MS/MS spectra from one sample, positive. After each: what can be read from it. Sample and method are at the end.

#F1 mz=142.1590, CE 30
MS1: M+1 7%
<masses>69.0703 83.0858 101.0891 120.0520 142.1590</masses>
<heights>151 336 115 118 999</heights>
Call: Main product ions: 83.0858 C6H11+, 69.0703 C5H9+. The ion is C9H20N+. It comes off at 17.4 min.

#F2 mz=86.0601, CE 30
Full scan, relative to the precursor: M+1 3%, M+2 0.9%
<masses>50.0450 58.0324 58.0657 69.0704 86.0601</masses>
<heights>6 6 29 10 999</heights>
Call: The ion is C4H8NO+. It comes off at 18.0 min.
Candidates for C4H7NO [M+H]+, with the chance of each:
1-ethylaziridin-2-one, CCN1CC1=O (30%)
1,3-dimethylaziridin-2-one, CC1C(=O)N1C (15%)
3-ethylaziridin-2-one, CCC1NC1=O (10%)
something else (45%)

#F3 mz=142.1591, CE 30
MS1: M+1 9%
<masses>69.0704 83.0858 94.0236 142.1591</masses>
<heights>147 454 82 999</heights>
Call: Assigned ions: 83.0858 C6H11+, 69.0704 C5H9+. The ion is C9H20N+. Class: Organonitrogen compounds. It comes off at 17.9 min.

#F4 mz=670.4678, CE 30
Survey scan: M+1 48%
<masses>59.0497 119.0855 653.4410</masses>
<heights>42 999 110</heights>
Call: Fragment formulas: 653.4410 C40H61O7+, 119.0855 C9H11+, 59.0497 C3H7O+. Ion formula probably C40H64NO7+. It comes off at 17.2 min.

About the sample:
Instrument: Thermo Scientific Q Exactive Plus
